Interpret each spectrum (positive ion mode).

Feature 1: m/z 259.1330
{259.1330, 100} <C16H19O3+ (precursor)>
{241.1223, 50} <C16H17O2+ loss of H2O>
{213.1277, 41} <C15H17O+ loss of CH2O2>
{199.1121, 22} <C14H15O+ loss of C2H4O2>
{195.1171, 19} <C15H15+ loss of CH2O2 + H2O>
{231.1382, 18} <C15H19O2+ loss of CO>
{185.0966, 15} <C13H13O+ loss of C3H6O2>
{171.1168, 12} <C13H15+ loss of C3H4O3>
{223.1120, 12} <C16H15O+ loss of 2 H2O>
{169.1012, 10} <C13H13+ loss of C3H6O3>
{181.1012, 9} <C14H13+ loss of C2H6O3>
{157.1012, 9} <C12H13+>
{217.1196, 8}
{185.1325, 8} <C14H17+ loss of C2H2O3>
Call: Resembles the [M+H-2H2O]+ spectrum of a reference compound (C=C1C(=O)OC2C1CCC(C)C(CCC(=O)O)C2(C)O, m/z 247.1329); the precursor differs by +C. Ion formula C16H19O3+. The scaffold is a hypothesis. RT = 515 s

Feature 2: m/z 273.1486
{241.1225, 100} <C16H17O2+ loss of CH4O>
{273.1486, 53} <C17H21O3+ (precursor)>
{199.1118, 28} <C14H15O+ loss of C3H6O2>
{223.1122, 23} <C16H15O+ loss of CH6O2>
{213.1275, 22} <C15H17O+ loss of C2H4O2>
{181.1010, 15} <C14H13+ loss of C3H8O3>
{171.1169, 11} <C13H15+>
{195.1173, 10} <C15H15+ loss of C2H6O3>
{197.0961, 9} <C14H13O+ loss of C3H8O2>
{185.0964, 7} <C13H13O+ loss of C4H8O2>
{185.1328, 6} <C14H17+ loss of C3H4O3>
{213.0926, 6}
{157.1012, 6} <C12H13+>
{255.1381, 6} <C17H19O2+ loss of H2O>
Call: Ion formula C17H21O3+; adduct and structure open. RT = 516 s

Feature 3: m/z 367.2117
{271.1331, 100} <C17H19O3+ loss of C3H12O3>
{303.1595, 77} <C18H23O4+ loss of C2H8O2>
{225.1275, 66}
{253.1226, 58} <C17H17O2+>
{243.1381, 57}
{229.1225, 45}
{211.1118, 31}
{207.1174, 30}
{317.1746, 26} <C19H25O4+ loss of CH6O2>
{183.1167, 26} <C14H15+>
{285.1485, 24} <C18H21O3+ loss of C2H10O3>
{257.1538, 22} <C17H21O2+>
{275.1643, 21} <C17H23O3+ loss of C3H8O3>
{197.1328, 20} <C15H17+>
Call: Likely formula C20H30O6 ([M+H]+, ion C20H31O6+). RT = 519 s

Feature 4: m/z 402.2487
{303.1592, 100} <C18H23O4+ loss of C2H13NO3>
{271.1330, 81} <C17H19O3+>
{335.1854, 44} <C19H27O5+ loss of CH9NO2>
{253.1225, 43}
{225.1276, 38}
{243.1382, 34}
{317.1750, 32} <C19H25O4+ loss of CH11NO3>
{229.1226, 24}
{285.1486, 21} <C18H21O3+>
{211.1120, 18} <C15H15O+>
{367.2127, 15} <C20H31O6+ loss of H2O + NH3>
{207.1175, 14} <C16H15+>
{257.1535, 13} <C17H21O2+>
{275.1642, 13} <C17H23O3+>
Call: Likely formula C20H32O7 ([M+NH4]+, ion C20H36NO7+). RT = 519 s

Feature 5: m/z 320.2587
{320.2587, 100} <C20H34NO2+ (precursor)>
{98.0965, 66} <C6H12N+>
{196.1697, 22} <C12H22NO+>
{302.2482, 7} <C20H32NO+ loss of H2O>
{152.1435, 3} <C10H18N+>
Call: Likely formula C20H33NO2 ([M+H]+, ion C20H34NO2+). RT = 524 s

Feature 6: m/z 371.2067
{261.1486, 100} <C16H21O3+>
{229.1224, 97}
{169.1012, 72} <C13H13+>
{211.1118, 54}
{257.1172, 50} <C16H17O3+>
{289.1435, 38} <C17H21O4+ loss of C2H10O3>
{243.1380, 31} <C16H19O2+>
{187.1117, 31} <C13H15O+>
{201.1273, 25} <C14H17O+>
{203.1066, 24} <C13H15O2+>
{183.1168, 21} <C14H15+>
{239.1067, 17} <C16H15O2+>
{219.1380, 14} <C14H19O2+>
{271.1328, 14} <C17H19O3+>
Call: Likely formula C19H30O7 ([M+H]+, ion C19H31O7+). RT = 527 s

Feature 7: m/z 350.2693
{84.0810, 100} <C5H10N+>
{184.1334, 80} <C10H18NO2+>
{332.2588, 50} <C21H34NO2+ loss of H2O>
{350.2691, 40} <C21H36NO3+ (precursor)>
{166.1228, 23} <C10H16NO+>
{314.2483, 11} <C21H32NO+ loss of 2 H2O>
{138.1278, 11} <C9H16N+>
Call: Ion formula C21H36NO3+; adduct and structure open. RT = 543 s

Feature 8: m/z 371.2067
{289.1438, 100} <C17H21O4+ loss of C2H10O3>
{257.1176, 66} <C16H17O3+>
{229.1228, 57}
{261.1486, 45} <C16H21O3+>
{239.1070, 40} <C16H15O2+>
{211.1121, 34}
{215.1069, 31}
{169.1012, 28} <C13H13+>
{321.1700, 27} <C18H25O5+ loss of CH6O2>
{187.1118, 25} <C13H15O+>
{247.1328, 22}
{307.1536, 20} <C17H23O5+ loss of C2H8O2>
{197.0965, 19} <C14H13O+>
{173.0961, 18} <C12H13O+>
Call: Likely formula C19H30O7 ([M+H]+, ion C19H31O7+). RT = 547 s

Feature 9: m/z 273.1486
{273.1487, 100} <C17H21O3+ (precursor)>
{227.1435, 53} <C16H19O+ loss of CH2O2>
{255.1381, 44} <C17H19O2+ loss of H2O>
{209.1327, 25} <C16H17+ loss of CH2O2 + H2O>
{183.1168, 13} <C14H15+ loss of C3H6O3>
{213.1274, 12} <C15H17O+ loss of C2H4O2>
{143.0856, 11} <C11H11+>
{237.1275, 10} <C17H17O+ loss of 2 H2O>
{181.1012, 8} <C14H13+ loss of C3H8O3>
{195.1173, 8} <C15H15+ loss of C2H6O3>
{199.1118, 8} <C14H15O+ loss of C3H6O2>
{185.1323, 8} <C14H17+ loss of C3H4O3>
{171.0801, 8} <C12H11O+>
{171.1166, 8} <C13H15+>
Call: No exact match. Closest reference: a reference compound, C=C1C(=O)OC2C1CCC(C)C(CCC(=O)O)C2(C)O ([M+H-2H2O]+ 247.1329), shifted by +26.0157 (+C2H2). Ion formula C17H21O3+. The link is tentative. RT = 552 s

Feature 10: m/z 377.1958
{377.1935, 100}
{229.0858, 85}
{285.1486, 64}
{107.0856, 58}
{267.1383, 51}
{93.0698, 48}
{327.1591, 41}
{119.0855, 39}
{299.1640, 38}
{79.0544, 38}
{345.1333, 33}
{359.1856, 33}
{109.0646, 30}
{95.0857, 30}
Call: Unknown. RT = 562 s

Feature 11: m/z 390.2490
{277.1435, 100} <C16H21O4+>
{245.1173, 72}
{227.1068, 66}
{291.1591, 50} <C17H23O4+ loss of C2H13NO3>
{259.1330, 48} <C16H19O3+>
{199.1118, 32} <C14H15O+>
{185.0960, 23} <C13H13O+>
{217.1225, 22}
{309.1697, 19} <C17H25O5+ loss of C2H11NO2>
{231.1383, 15}
{209.0964, 10} <C15H13O+>
{157.1012, 8} <C12H13+>
{249.1488, 7}
{203.1070, 6} <C13H15O2+>
Call: Likely formula C19H32O7 ([M+NH4]+, ion C19H36NO7+). RT = 566 s

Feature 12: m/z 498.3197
{184.0735, 100} <C5H15NO4P+>
{104.1070, 84} <C5H14NO+>
{86.0965, 21} <C5H12N+>
{498.3204, 21} <C23H49NO8P+ (precursor)>
{155.0703, 14} <C8H11O3+>
{125.0000, 10} <C2H6O4P+>
{99.0439, 9} <C5H7O2+>
{448.2834, 7} <C22H43NO6P+ loss of CH6O2>
{95.0492, 6} <C6H7O+>
{97.1012, 5} <C7H13+>
{93.0702, 5} <C7H9+>
{107.0856, 5} <C8H11+>
{135.0803, 4} <C9H11O+>
{267.1605, 4}
Call: Likely formula C23H48NO8P ([M+H]+, ion C23H49NO8P+). RT = 569 s

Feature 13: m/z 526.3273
{526.3278, 100} <C30H44N3O5+ (precursor)>
{442.2709, 18} <C25H36N3O4+ loss of C5H8O>
{382.2491, 10} <C23H32N3O2+>
{224.1383, 5}
{466.3060, 5} <C28H40N3O3+ loss of C2H4O2>
{258.1597, 4} <C15H20N3O+>
{98.0964, 4} <C6H12N+>
{140.1181, 4} <C7H14N3+>
{155.1064, 3} <C9H15O2+>
{105.0698, 3} <C8H9+>
{145.1012, 3} <C11H13+>
{81.0701, 3} <C6H9+>
{95.0492, 2} <C6H7O+>
{340.2267, 2} <C22H30NO2+>
Call: Ion formula C30H44N3O5+; adduct and structure open. RT = 571 s

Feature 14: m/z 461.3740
{461.3741, 100} <C28H49N2O3+ (precursor)>
{201.1235, 55} <C9H17N2O3+>
{84.0809, 36} <C5H10N+>
{393.3114, 28} <C23H41N2O3+ loss of C5H8>
{169.0974, 16} <C8H13N2O2+>
{172.0968, 11} <C8H14NO3+>
{361.2851, 8} <C22H37N2O2+>
{109.1012, 5} <C8H13+>
{121.1013, 5} <C9H13+>
{95.0856, 5} <C7H11+>
{149.1326, 4} <C11H17+>
{189.1242, 4} <C8H17N2O3+>
{135.1169, 4} <C10H15+>
{293.2959, 4} <C19H37N2+>
Call: Likely formula C28H48N2O3 ([M+H]+, ion C28H49N2O3+). RT = 572 s

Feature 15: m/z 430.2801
{331.1904, 100} <C20H27O4+ loss of C2H13NO3>
{281.1537, 97}
{313.1798, 60} <C20H25O3+>
{299.1643, 53} <C19H23O3+>
{345.2064, 53} <C21H29O4+ loss of CH11NO3>
{363.2170, 49} <C21H31O5+ loss of CH9NO2>
{263.1435, 41}
{253.1590, 35}
{271.1698, 27}
{311.2947, 26} <C20H39O2+>
{235.1492, 24} <C18H19+>
{239.1439, 21}
{221.1345, 20}
{285.1847, 17} <C19H25O2+>
Call: Likely formula C22H36O7 ([M+NH4]+, ion C22H40NO7+). RT = 577 s

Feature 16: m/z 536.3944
{536.3951, 100} <C31H54NO6+ (precursor)>
{500.3736, 88} <C31H50NO4+ loss of 2 H2O>
{518.3844, 58} <C31H52NO5+ loss of H2O>
{482.3631, 37} <C31H48NO3+ loss of 3 H2O>
{112.1121, 8} <C7H14N+>
{220.1690, 4} <C14H22NO+>
{359.1710, 4}
Call: Ion formula C31H54NO6+; adduct and structure open. RT = 582 s

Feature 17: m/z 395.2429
{281.1538, 100} <C19H21O2+>
{331.1906, 60} <C20H27O4+ loss of C2H8O2>
{299.1643, 54} <C19H23O3+ loss of C3H12O3>
{313.1796, 45} <C20H25O3+ loss of C2H10O3>
{253.1592, 45}
{263.1432, 41} <C19H19O+>
{271.1699, 39}
{239.1435, 37}
{221.1341, 26}
{235.1493, 22}
{119.0857, 20} <C9H11+>
{157.1013, 19} <C12H13+>
{189.0913, 19} <C12H13O2+>
{81.0701, 18} <C6H9+>
Call: Likely formula C22H34O6 ([M+H]+, ion C22H35O6+). RT = 583 s

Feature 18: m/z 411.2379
{329.1749, 100} <C20H25O4+ loss of C2H10O3>
{297.1486, 72} <C19H21O3+>
{269.1537, 68}
{279.1380, 62} <C19H19O2+>
{361.2011, 59} <C21H29O5+ loss of CH6O2>
{251.1436, 52}
{237.1278, 51}
{347.1855, 49} <C20H27O5+ loss of C2H8O2>
{311.1644, 36} <C20H23O3+>
{255.1380, 32}
{209.1328, 29} <C16H17+>
{301.1795, 28} <C19H25O3+>
{315.1594, 26} <C19H23O4+ loss of C3H12O3>
{261.1278, 23}
Call: Likely formula C22H34O7 ([M+H]+, ion C22H35O7+). RT = 587 s

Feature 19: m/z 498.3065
{155.0704, 100} <C8H11O3+>
{99.0441, 72} <C5H7O2+>
{267.1591, 69} <C15H23O4+>
{249.1484, 44} <C15H21O3+>
{199.0965, 40} <C10H15O4+>
{104.1070, 37}
{445.2574, 32} <C26H37O6+ loss of 2 H2O + NH3>
{463.2710, 29}
{135.0804, 28} <C9H11O+>
{231.1381, 25} <C15H19O2+>
{95.0492, 25} <C6H7O+>
{153.0911, 21} <C9H13O2+>
{97.0648, 13} <C6H9O+>
{133.1009, 13} <C10H13+>
Call: Ion formula C26H44NO8+; adduct and structure open. RT = 592 s

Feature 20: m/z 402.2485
{335.1855, 100} <C19H27O5+ loss of CH9NO2>
{303.1592, 54} <C18H23O4+ loss of C2H13NO3>
{271.1330, 39} <C17H19O3+>
{253.1224, 34}
{225.1275, 26}
{243.1382, 22}
{321.1696, 20} <C18H25O5+ loss of C2H11NO2>
{353.1962, 14} <C19H29O6+ loss of CH7NO>
{285.1486, 13} <C18H21O3+>
{229.1226, 13}
{317.1758, 11} <C19H25O4+ loss of CH11NO3>
{261.1483, 11}
{219.1381, 11} <C14H19O2+>
{275.1639, 10} <C17H23O3+>
Call: Likely formula C20H32O7 ([M+NH4]+, ion C20H36NO7+). RT = 595 s

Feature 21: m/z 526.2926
{385.2739, 100} <C25H37O3+>
{184.0732, 26} <C5H15NO4P+>
{91.0542, 20} <C7H7+>
{93.0699, 18} <C7H9+>
{79.0544, 16} <C6H7+>
{81.0700, 15} <C6H9+>
{105.0700, 15} <C8H9+>
{95.0857, 13} <C7H11+>
{131.0855, 12} <C10H11+>
{119.0854, 11} <C9H11+>
{107.0854, 11} <C8H11+>
{145.1017, 10} <C11H13+>
{117.0698, 9} <C9H9+>
{133.1012, 8} <C10H13+>
Call: Ion formula C27H45NO7P+; adduct and structure open. RT = 597 s

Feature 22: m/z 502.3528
{502.3535, 100} <C30H48NO5+ (precursor)>
{361.2739, 76} <C23H37O3+>
{109.0648, 60} <C7H9O+>
{124.1121, 56} <C8H14N+>
{484.3431, 48} <C30H46NO4+ loss of H2O>
{149.0961, 43} <C10H13O+>
{175.1120, 40} <C12H15O+>
{105.0700, 32} <C8H9+>
{119.0856, 31} <C9H11+>
{81.0701, 31} <C6H9+>
{233.1537, 26} <C15H21O2+>
{93.0699, 26} <C7H9+>
{91.0543, 24} <C7H7+>
{95.0856, 24} <C7H11+>
Call: Ion formula C30H48NO5+; adduct and structure open. RT = 600 s

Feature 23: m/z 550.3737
{550.3739, 100} <C31H52NO7+ (precursor)>
{104.1070, 14} <C5H14NO+>
{192.1230, 10} <C8H18NO4+>
{91.0542, 5} <C7H7+>
{93.0700, 5} <C7H9+>
{79.0545, 4} <C6H7+>
{105.0699, 3} <C8H9+>
{81.0700, 3} <C6H9+>
{131.0856, 3} <C10H11+>
{95.0856, 3} <C7H11+>
{119.0853, 3} <C9H11+>
{107.0855, 3} <C8H11+>
{248.1491, 2} <C11H22NO5+>
{145.1009, 2} <C11H13+>
Call: Tentative composition C31H52NO7+. RT = 609 s

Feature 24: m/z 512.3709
{104.1070, 100} <C5H14NO+>
{512.3719, 21} <C25H55NO7P+ (precursor)>
{184.0733, 16} <C5H15NO4P+>
{86.0965, 11} <C5H12N+>
{124.9999, 6} <C2H6O4P+>
Call: Ion formula C25H55NO7P+; adduct and structure open. Likely class: Glycerophospholipids. RT = 612 s

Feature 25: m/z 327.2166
{263.1642, 100} <C16H23O3+ loss of C2H8O2>
{235.1693, 39} <C15H23O2+ loss of C3H8O3>
{245.1536, 28} <C16H21O2+ loss of C2H10O3>
{217.1587, 25} <C15H21O+>
{281.1748, 22} <C16H25O4+ loss of C2H6O>
{277.1798, 19} <C17H25O3+ loss of CH6O2>
{249.1850, 11} <C16H25O2+ loss of C2H6O3>
{175.1481, 11} <C13H19+>
{245.1172, 10}
{147.0804, 9} <C10H11O+>
{203.1430, 8}
{161.1326, 7} <C12H17+>
{221.1536, 7} <C14H21O2+>
{119.0856, 7} <C9H11+>
Call: Likely formula C18H30O5 ([M+H]+, ion C18H31O5+). RT = 613 s

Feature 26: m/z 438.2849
{251.1278, 100} <C14H19O4+>
{219.1017, 25} <C13H15O3+>
{159.0806, 19} <C11H11O+>
{233.1171, 18} <C14H17O3+>
{191.1066, 17} <C12H15O2+>
{177.0911, 15} <C11H13O2+>
{135.0441, 14} <C8H7O2+>
{173.0962, 14} <C12H13O+>
{201.0911, 12} <C13H13O2+>
{131.0855, 12} <C10H11+>
{145.1013, 8} <C11H13+>
{149.0960, 7} <C10H13O+>
{111.0442, 6} <C6H7O2+>
{93.0699, 6} <C7H9+>
Call: Ion formula C24H40NO6+; adduct and structure open. RT = 614 s

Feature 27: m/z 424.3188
{406.3082, 100} <C21H45NO4P+ loss of H2O>
{164.0470, 18} <C5H11NO3P+>
{182.0576, 15} <C5H13NO4P+>
{126.0314, 13} <C2H9NO3P+>
{85.1012, 11} <C6H13+>
{109.0047, 5} <C2H6O3P+>
{165.0312, 5} <C5H10O4P+>
Call: Likely formula C21H46NO5P ([M+H]+, ion C21H47NO5P+). RT = 619 s.
Candidates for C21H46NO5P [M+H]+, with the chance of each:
17% CCCCCCCCCCCCCCCCOCC(O)COP(=O)(O)CCN (in silico)
83% none of these

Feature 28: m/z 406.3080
{406.3083, 100} <C21H45NO4P+ (precursor)>
{112.1120, 35} <C7H14N+>
{164.0472, 22} <C5H11NO3P+>
{182.0580, 21} <C5H13NO4P+>
{85.1013, 13} <C6H13+>
{95.0857, 12} <C7H11+>
{81.0700, 10} <C6H9+>
{371.2209, 9}
{91.0541, 8} <C7H7+>
{109.1013, 8} <C8H13+>
{357.2054, 7}
{107.0854, 7} <C8H11+>
{238.1315, 7}
{161.0962, 7} <C11H13O+>
Call: Ion formula C21H45NO4P+; adduct and structure open. This ion alone may not settle the call. RT = 620 s

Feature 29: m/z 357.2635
{99.0440, 100} <C5H7O2+>
{131.0703, 73} <C6H11O3+>
{95.0855, 40} <C7H11+>
{135.1167, 35} <C10H15+>
{161.1325, 34} <C12H17+>
{107.0855, 33} <C8H11+>
{191.1793, 33} <C14H23+>
{121.1011, 33} <C9H13+>
{81.0700, 30} <C6H9+>
{296.2948, 28}
{137.1325, 27} <C10H17+>
{227.2004, 24} <C14H27O2+>
{83.0856, 20} <C6H11+>
{109.1012, 19} <C8H13+>
Call: Likely formula C20H36O5 ([M+H]+, ion C20H37O5+). RT = 620 s.
Candidates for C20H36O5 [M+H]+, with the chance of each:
6% CCC1OC(=O)C(C)C(O)C(C)C(O)C(C)CC(C)C(=O)CCC1C
5% CCC1OC(=O)C(C)C(O)C(C)C(O)C(C)CCC(=O)C(C)CC1C
89% none of these

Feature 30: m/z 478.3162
{133.1012, 100} <C10H13+>
{81.0700, 74} <C6H9+>
{167.1067, 53} <C10H15O2+>
{275.2007, 33} <C18H27O2+>
{91.0542, 30} <C7H7+>
{105.0699, 29} <C8H9+>
{127.0753, 28} <C7H11O2+>
{353.1955, 25} <C19H29O6+>
{149.0960, 24} <C10H13O+>
{125.0597, 24} <C7H9O2+>
{143.0704, 23} <C7H11O3+>
{145.1011, 22} <C11H13+>
{131.0856, 22} <C10H11+>
{79.0544, 20} <C6H7+>
Call: Ion formula C27H44NO6+; adduct and structure open. RT = 624 s

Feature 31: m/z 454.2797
{179.1066, 100} <C11H15O2+>
{355.1903, 97} <C22H27O4+ loss of C2H13NO3>
{207.1013, 83} <C12H15O3+>
{147.0803, 70} <C10H11O+>
{323.1642, 68} <C21H23O3+>
{105.0698, 61} <C8H9+>
{305.1533, 59}
{175.0753, 56} <C11H11O2+>
{419.2424, 54} <C24H35O6+ loss of H2O + NH3>
{239.1270, 54} <C13H19O4+>
{387.2168, 51} <C23H31O5+ loss of CH9NO2>
{295.1690, 42}
{135.0805, 40} <C9H11O+>
{337.1796, 30} <C22H25O3+>
Call: Ion formula C24H40NO7+; adduct and structure open. RT = 624 s

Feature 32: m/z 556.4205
{139.0753, 100} <C8H11O2+>
{439.3207, 81} <C29H43O3+>
{121.0647, 75} <C8H9O+>
{457.3313, 70} <C29H45O4+ loss of C2H13NO3>
{123.1167, 66} <C9H15+>
{475.3417, 54} <C29H47O5+ loss of C2H11NO2>
{81.0700, 48} <C6H9+>
{93.0699, 32} <C7H9+>
{109.0648, 22} <C7H9O+>
{421.3103, 22}
{133.1012, 20} <C10H13+>
{121.1011, 20} <C9H13+>
{171.1167, 18} <C13H15+>
{95.0491, 18} <C6H7O+>
Call: Likely formula C31H54O7 ([M+NH4]+, ion C31H58NO7+). RT = 626 s

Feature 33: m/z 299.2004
{299.2006, 100} <C20H27O2+ (precursor)>
{281.1899, 42} <C20H25O+ loss of H2O>
{201.1273, 25} <C14H17O+ loss of C6H10O>
{271.2055, 23} <C19H27O+ loss of CO>
{229.1223, 17} <C15H17O2+ loss of C5H10>
{119.0855, 14} <C9H11+>
{211.1117, 14} <C15H15O+ loss of C5H12O>
{187.1116, 14} <C13H15O+>
{183.1167, 12} <C14H15+>
{175.1482, 12} <C13H19+>
{153.0546, 11}
{111.0440, 11} <C6H7O2+>
{225.1276, 11} <C16H17O+ loss of C4H10O>
{107.0855, 11} <C8H11+>
Call: Ion formula C20H27O2+; adduct and structure open. RT = 629 s

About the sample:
Source given for the study: environmental samples
Acquired on: Q Exactive
Preparation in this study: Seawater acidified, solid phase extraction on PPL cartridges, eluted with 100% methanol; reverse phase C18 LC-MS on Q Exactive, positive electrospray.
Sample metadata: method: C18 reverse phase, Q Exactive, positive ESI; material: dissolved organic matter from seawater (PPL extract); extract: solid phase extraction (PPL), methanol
Project: Lab ETNP 2017 and 2018
Tags: DOM, marine metabolomes
Repository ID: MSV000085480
